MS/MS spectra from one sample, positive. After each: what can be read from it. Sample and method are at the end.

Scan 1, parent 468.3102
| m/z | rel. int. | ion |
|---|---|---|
| 327.290 | 999 | C20H39O3+ |
| 328.288 | 200 |  |
| 296.300 | 156 |  |
| 468.312 | 140 | C22H47NO7P+ precursor |
| 450.299 | 110 | C22H45NO6P+ (H2O lost) |
| 407.256 | 97 | C20H40O6P+ (C2H7NO lost) |
| 155.008 | 76 |  |
| 198.054 | 67 |  |
| 216.068 | 60 |  |
| 396.102 | 54 |  |
| 151.141 | 42 |  |
| 297.099 | 42 |  |
| 177.087 | 41 |  |
| 462.480 | 41 |  |
| 313.280 | 40 |  |
| 160.005 | 38 |  |
| 233.124 | 38 |  |
| 408.262 | 38 |  |
| 421.057 | 36 |  |
| 439.908 | 36 |  |
| 189.157 | 35 |  |
| 342.081 | 35 |  |
lysophosphatidylethanolamine; LPE 17:0; C22H46NO7P; [M+H]+. Retention 296 s.

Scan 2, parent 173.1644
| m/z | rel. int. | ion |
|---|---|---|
| 173.164 | 999 | C9H21N2O+ precursor |
| 156.137 | 220 | C9H18NO+ (NH3 lost) |
| 86.097 | 178 | C5H12N+ (C4H9NO lost) |
| 103.123 | 35 | C5H15N2+ (C4H6O lost) |
| 157.142 | 21 |  |
| 100.076 | 14 | C5H10NO+ (C4H11N lost) |
| 84.961 | 6 |  |
C9H21N2O+; most likely C9H20N2O as [M+H]+. No structure assigned. Estimated probability 0.98. Retention 32 s.

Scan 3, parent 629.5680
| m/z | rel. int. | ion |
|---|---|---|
| 297.278 | 999 | C19H37O2+ |
| 298.286 | 350 |  |
| 265.251 | 325 | C18H33O+ |
| 149.131 | 193 | C11H17+ |
| 247.242 | 186 | C18H31+ |
| 163.149 | 129 |  |
| 164.156 | 98 |  |
| 167.145 | 93 |  |
| 337.203 | 79 |  |
| 283.109 | 73 |  |
| 627.311 | 73 |  |
| 93.072 | 68 |  |
| 123.042 | 68 |  |
| 125.132 | 68 | C9H17+ |
| 173.064 | 61 |  |
| 204.190 | 59 |  |
| 293.138 | 59 |  |
| 337.270 | 59 |  |
| 81.070 | 57 | C6H9+ |
| 97.101 | 57 | C7H13+ |
| 206.059 | 57 |  |
| 278.215 | 57 |  |
Composition C38H77O6+; not identified further. Likely class: Fatty Acyls. Estimated probability 0.96. Retention 393 s.

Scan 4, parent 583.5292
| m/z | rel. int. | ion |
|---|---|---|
| 265.253 | 999 | C18H33O+ |
| 283.261 | 844 | C18H35O2+ |
| 266.256 | 236 |  |
| 299.258 | 177 | C18H35O3+ |
| 247.241 | 169 | C18H31+ |
| 284.266 | 115 |  |
| 529.503 | 91 |  |
| 185.154 | 86 | C11H21O2+ |
| 97.100 | 83 | C7H13+ |
| 153.127 | 77 | C10H17O+ |
| 83.084 | 75 |  |
| 137.132 | 74 | C10H17+ |
| 171.133 | 71 |  |
| 300.262 | 71 |  |
| 547.518 | 64 |  |
| 199.168 | 63 | C12H23O2+ |
| 95.084 | 62 |  |
| 143.103 | 61 |  |
| 248.247 | 60 |  |
| 93.071 | 58 |  |
| 227.192 | 55 |  |
| 139.111 | 54 | C9H15O+ |
C36H71O5+; most likely C36H70O5 as [M+H]+. No structure assigned. Estimated probability 0.95. Retention 551 s.
Chance of each structure for C36H70O5 [M+H]+: 12-(12-hydroxyoctadecanoyloxy)octadecanoic acid, CCCCCCC(O)CCCCCCCCCCC(=O)OC(CCCCCC)CCCCCCCCCCC(=O)O, p=0.13 | 12-(7-hydroxyoctadecanoyloxy)octadecanoic acid, CCCCCCCCCCCC(O)CCCCCC(=O)OC(CCCCCC)CCCCCCCCCCC(=O)O, p=0.06 | none of these, p=0.81

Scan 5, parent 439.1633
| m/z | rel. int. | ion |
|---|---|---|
| 223.086 | 999 |  |
| 251.092 | 354 | C14H11N4O+ |
| 393.146 | 168 |  |
| 224.090 | 147 |  |
| 421.154 | 123 | C22H22ClN6O+ (H2O lost) |
| 171.067 | 92 | C8H12ClN2+ |
| 196.077 | 84 |  |
| 208.064 | 69 |  |
| 439.166 | 66 | C22H24ClN6O2+ precursor |
| 222.079 | 62 | C11H13ClN3+ |
| 422.156 | 58 |  |
| 221.068 | 54 |  |
| 395.147 | 53 |  |
| 423.154 | 49 |  |
| 167.074 | 49 |  |
| 169.066 | 48 |  |
| 357.173 | 44 |  |
| 168.080 | 41 | C12H10N+ |
| 252.100 | 39 |  |
| 197.076 | 36 |  |
| 189.079 | 35 |  |
| 194.072 | 34 |  |
C22H24ClN6O2+; most likely C22H23ClN6O2 as [M+H]+. No structure assigned. Estimated probability 0.95. Retention 178 s.

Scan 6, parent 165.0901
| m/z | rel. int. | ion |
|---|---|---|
| 165.091 | 999 | C10H13O2+ precursor |
| 137.096 | 254 | C9H13O+ (CO lost) |
| 109.101 | 97 | C8H13+ (C2O2 lost) |
| 124.087 | 82 |  |
| 119.084 | 80 |  |
| 117.068 | 67 | C9H9+ (CH4O2 lost) |
| 82.074 | 53 |  |
| 109.039 | 50 |  |
| 122.049 | 48 |  |
| 85.040 | 46 |  |
| 107.045 | 44 |  |
C10H13O2+; most likely C10H12O2 as [M+H]+. No structure assigned. Estimated probability 0.95. Retention 446 s.
Chance of each structure for C10H12O2 [M+H]+: CC1=C2CCC(C)C=C2OC1=O, p=0.41 | 3a-methyl-3,5,6,7-tetrahydroindene-2,4-dione, CC12CC(=O)C=C1CCCC2=O, p=0.07 | 2-methyl-4,5,6,7-tetrahydroindene-1,3-dione, CC1C(=O)C2=C(CCCC2)C1=O, p=0.03 | none of these, p=0.49

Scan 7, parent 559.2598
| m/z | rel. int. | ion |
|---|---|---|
| 440.223 | 999 |  |
| 559.261 | 473 | C33H36FN2O5+ precursor |
| 250.104 | 246 |  |
| 441.226 | 234 |  |
| 466.202 | 108 |  |
| 276.119 | 99 | C19H15FN+ |
| 442.231 | 66 |  |
| 422.214 | 63 |  |
| 292.150 | 56 | C20H19FN+ |
| 251.106 | 39 |  |
| 248.086 | 37 |  |
| 293.150 | 35 |  |
| 380.167 | 28 |  |
| 467.204 | 28 |  |
| 235.082 | 24 |  |
| 277.124 | 24 |  |
| 362.151 | 23 |  |
| 249.088 | 23 |  |
| 448.193 | 21 |  |
| 280.151 | 20 |  |
| 276.083 | 20 |  |
| 302.132 | 19 |  |
C33H36FN2O5+; most likely C33H35FN2O5 as [M+H]+. No structure assigned. Likely class: Pyrroles. Estimated probability 0.98. Retention 244 s.

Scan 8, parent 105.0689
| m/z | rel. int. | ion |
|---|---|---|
| 105.068 | 999 | C8H9+ precursor |
| 79.054 | 231 | C6H7+ (C2H2 lost) |
| 103.051 | 151 |  |
Composition C8H9+; not identified further. Estimated probability 1.00. Retention 173 s.
Chance of each structure for C8H10O [M+H-H2O]+: 1-Phenylethanol, CC(O)c1ccccc1, p=0.37 | 1-ethenylcyclohexa-2,4-dien-1-ol, C=CC1(O)C=CC=CC1, p=0.04 | none of these, p=0.59

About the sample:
Organism: Homo sapiens
Instrument: maXis
Study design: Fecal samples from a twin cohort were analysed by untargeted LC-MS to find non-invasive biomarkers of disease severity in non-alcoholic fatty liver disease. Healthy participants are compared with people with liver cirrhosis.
Sample: extract: methanol-water (1:1); method: reverse phase C18, ESI positive, maXis II; material: feces; clinical group: healthy
Study: twin study
